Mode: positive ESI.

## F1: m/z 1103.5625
strong (>30%): 423.361 [C30H47O+]
medium (5-30%): 85.029 [C4H5O2+] 127.039 [C6H7O3+] 141.018 [C6H5O4+] 145.049 [C6H9O4+] 163.060 [C6H11O5+] 177.165 201.164 203.179 217.195 [C16H25+] 405.351 [C30H45+] 441.373 [C30H49O2+] 581.381 599.393
Composition C54H87O23+; not identified further. Observed at 6.0 min.

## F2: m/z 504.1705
strong (>30%): 109.029 [C6H5O2+] 169.049 [C8H9O4+]
medium (5-30%): 57.034 [C3H5O+] 96.045 [C5H6NO+] 97.029 [C5H5O2+] 115.039 [C5H7O3+] 127.039 [C6H7O3+] 139.039 [C7H7O3+] 156.065 [C7H10NO3+] 504.171 [precursor]
weak (<5%): 81.034 126.055 [C6H8NO2+] 211.059 331.102
Ion formula probably C21H30NO13+. Likely class: Carboxylic acids and derivatives. Observed at 6.1 min.

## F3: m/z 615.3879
strong (>30%): 95.086 [C7H11+] 109.101 [C8H13+] 121.101 [C9H13+] 135.117 149.132 175.148 189.164 201.163 203.179 215.179 [C16H23+] 245.190 [C17H25O+] 421.346 [C30H45O+] 439.357 [C30H47O2+] 615.388 [precursor]
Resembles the [M+H]+ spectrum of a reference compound (CC(=O)OCC1(C)C(OC(C)=O)CCC2(C)CC3CCC4C(=CC(=O)C5C(C)(C)C(OC(C)=O)CCC45C)CC3(C)CC21, m/z 599.3942); the precursor differs by +O. Likely C36H54O8, observed as [M+H]+. Most simply an extra oxygen (hydroxylated or oxidized form), position undetermined. The scaffold is a hypothesis. Observed at 6.2 min.

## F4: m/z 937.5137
strong (>30%): 109.029 [C6H5O2+] 169.049 [C8H9O4+]
medium (5-30%): 97.029 [C5H5O2+] 127.039 [C6H7O3+] 139.039 [C7H7O3+] 211.060 [C10H11O5+] 331.102 [C14H19O9+] 439.355
weak (<5%): 81.034 95.086 109.101 271.081 421.346 457.368 [C30H49O3+]
Composition C49H77O17+; not identified further. Observed at 6.2 min.

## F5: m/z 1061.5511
strong (>30%): 85.029 [C4H5O2+] 219.174 [C15H23O+] 421.346 [C30H45O+] 439.356 [C30H47O2+]
medium (5-30%): 129.055 [C6H9O3+] 141.018 [C6H5O4+] 175.148 177.163 187.148 [C14H19+] 191.179 [C14H23+] 201.164 205.158 [C14H21O+] 215.179 [C16H23+] 457.367 [C30H49O3+]
Likely formula C52H84O22 ([M+H]+, ion C52H85O22+). Observed at 6.2 min.

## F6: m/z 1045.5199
strong (>30%): 423.362 [C30H47O+]
medium (5-30%): 85.029 [C4H5O2+] 127.039 [C6H7O3+] 141.018 [C6H5O4+] 145.049 [C6H9O4+] 163.060 [C6H11O5+] 177.163 189.163 201.163 203.179 217.195 [C16H25+] 365.319 [C27H41+] 405.351 [C30H45+] 581.383 [C36H53O6+]
Likely formula C51H80O22 ([M+H]+, ion C51H81O22+). Observed at 6.4 min.

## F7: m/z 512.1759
strong (>30%): 83.050 [C5H7O+] 121.028 [C7H5O2+]
medium (5-30%): 55.055 [C4H7+] 229.071 [C10H13O6+] 257.066 [C11H13O7+] 295.042
weak (<5%): 101.060 129.984 216.969 267.048 339.109 349.092 377.087 395.095
Likely formula C23H26O12 ([M+NH4]+, ion C23H30NO12+). Observed at 6.4 min.

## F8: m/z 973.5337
strong (>30%): 85.029 [C4H5O2+] 141.018 [C6H5O4+] 421.346 [C30H45O+] 437.341 [C30H45O2+] 439.356 [C30H47O2+]
medium (5-30%): 163.060 [C6H11O5+] 175.148 187.148 [C14H19+] 201.164 203.180 205.158 [C14H21O+] 219.174 [C15H23O+] 231.175 [C16H23O+] 455.348
Likely formula C49H80O19 ([M+H]+, ion C49H81O19+). Observed at 6.4 min.

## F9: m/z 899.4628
strong (>30%): 231.050 [C9H11O7+] 249.060 [C9H13O8+] 421.344 439.357 [C30H47O2+] 457.367 [C30H49O3+]
medium (5-30%): 127.039 [C6H7O3+] 141.018 [C6H5O4+] 145.049 [C6H9O4+] 149.132 159.029 [C6H7O5+] 189.164 203.180 219.174 [C15H23O+] 263.199
Likely formula C45H70O18 ([M+H]+, ion C45H71O18+). Observed at 6.5 min.

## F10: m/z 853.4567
strong (>30%): 423.362 [C30H47O+]
medium (5-30%): 95.086 [C7H11+] 111.081 [C7H11O+] 141.018 [C6H5O4+] 177.164 189.163 201.163 203.179 215.179 [C16H23+] 217.195 [C16H25+] 229.195 [C17H25+] 365.319 [C27H41+] 405.352 [C30H45+] 576.508
Composition C44H69O16+; not identified further. Observed at 6.6 min.

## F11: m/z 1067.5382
strong (>30%): 507.132 [C18H28NaO15+] 1067.538 [precursor]
medium (5-30%): 331.099 [C12H20NaO9+] 445.131 [C17H26NaO12+] 991.520 [C50H80NaO18+ (loss of C2H4O3)]
weak (<5%): 137.021 299.074 391.121 [C14H24NaO11+] 415.121 [C16H24NaO11+] 427.119 [C17H24NaO11+] 489.124 507.379 [C32H52NaO3+] 525.144 965.503
Likely formula C52H84O21 ([M+Na]+, ion C52H84NaO21+). Observed at 6.6 min.

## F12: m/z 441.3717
strong (>30%): 95.086 [C7H11+] 109.101 [C8H13+] 121.101 [C9H13+] 135.117 149.132 163.148 [C12H19+] 177.163 203.179 215.179 [C16H23+] 217.195 [C16H25+] 229.194 [C17H25+] 247.205 [C17H27O+] 423.361 [C30H47O+ (loss of H2O)] 441.372 [precursor]
Composition C30H49O2+; not identified further. Likely class: Prenol lipids. Observed at 6.6 min.

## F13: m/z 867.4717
strong (>30%): 141.018 [C6H5O4+] 423.361 [C30H47O+]
medium (5-30%): 89.024 [C3H5O3+] 109.101 [C8H13+] 159.028 [C6H7O5+] 163.060 [C6H11O5+] 177.164 189.163 201.163 203.179 217.195 [C16H25+] 365.319 405.351 [C30H45+] 493.368 [C33H49O3+]
Composition C45H71O16+; not identified further. Observed at 6.6 min.

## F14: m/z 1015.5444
strong (>30%): 423.362 [C30H47O+]
medium (5-30%): 85.029 [C4H5O2+] 109.101 [C8H13+] 129.055 [C6H9O3+] 141.018 [C6H5O4+] 177.164 189.164 201.163 203.179 217.195 [C16H25+] 365.320 [C27H41+] 405.351 [C30H45+] 581.383 [C36H53O6+] 599.394 [C36H55O7+]
Composition C51H83O20+; not identified further. Observed at 6.8 min.

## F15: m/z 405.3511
strong (>30%): 405.351 [precursor]
medium (5-30%): 95.086 [C7H11+] 109.101 [C8H13+] 121.101 [C9H13+] 133.101 [C10H13+] 135.117 177.164 189.164 201.164 203.179 215.179 [C16H23+] 229.195 [C17H25+] 243.210 [C18H27+] 255.210 [C19H27+]
Composition C30H45+; not identified further. Possibly formed in the source. Observed at 6.8 min.

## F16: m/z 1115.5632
strong (>30%): 405.351 [C30H45+] 423.362 [C30H47O+]
medium (5-30%): 85.029 [C4H5O2+] 109.101 [C8H13+] 129.055 [C6H9O3+] 141.018 [C6H5O4+] 173.044 [C7H9O5+] 177.163 189.164 201.164 203.179 217.196 [C16H25+] 365.320 [C27H41+] 581.379
Composition C55H87O23+; not identified further. Observed at 6.8 min.

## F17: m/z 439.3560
strong (>30%): 95.086 [C7H11+] 109.101 [C8H13+] 135.117 149.132 161.132 175.148 177.164 201.164 205.158 [C14H21O+] 215.179 [C16H23+] 219.174 [C15H23O+] 245.190 [C17H25O+] 421.346 [C30H45O+ (loss of H2O)] 439.356 [precursor]
Composition C30H47O2+; not identified further. Possibly formed in the source. Observed at 7.1 min.

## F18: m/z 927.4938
strong (>30%): 421.346 [C30H45O+] 439.356 [C30H47O2+]
medium (5-30%): 97.029 [C5H5O2+] 133.049 [C5H9O4+] 141.018 [C6H5O4+] 145.049 [C6H9O4+] 159.029 [C6H7O5+] 203.179 215.178 219.175 [C15H23O+] 245.190 [C17H25O+] 381.314 [C27H41O+] 409.347 [C29H45O+] 597.376
Likely formula C47H74O18 ([M+H]+, ion C47H75O18+). Observed at 7.1 min.

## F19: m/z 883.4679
strong (>30%): 127.039 [C6H7O3+] 231.050 [C9H11O7+] 249.060 [C9H13O8+] 423.362 [C30H47O+] 441.372 [C30H49O2+]
medium (5-30%): 109.101 [C8H13+] 141.018 [C6H5O4+] 145.049 [C6H9O4+] 159.029 [C6H7O5+] 177.163 203.179 217.195 [C16H25+] 247.205 [C17H27O+] 405.350 [C30H45+]
Likely formula C45H70O17 ([M+H]+, ion C45H71O17+). Observed at 7.1 min.

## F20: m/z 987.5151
strong (>30%): 435.325 [C30H43O2+] 453.336 [C30H45O3+]
medium (5-30%): 85.029 [C4H5O2+] 99.081 [C6H11O+] 109.101 [C8H13+] 129.055 [C6H9O3+] 141.018 [C6H5O4+] 147.065 [C6H11O4+] 159.029 [C6H7O5+] 259.169 [C17H23O2+] 395.294 [C27H39O2+] 423.326 [C29H43O2+] 467.352 [C31H47O3+] 611.359 [C36H51O8+]
Likely formula C49H78O20 ([M+H]+, ion C49H79O20+). Observed at 7.1 min.

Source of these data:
Source given for the study: Viridiplantae
Acquired on: Orbitrap Fusion
Setting: botanical garden, adult live plants
Dataset: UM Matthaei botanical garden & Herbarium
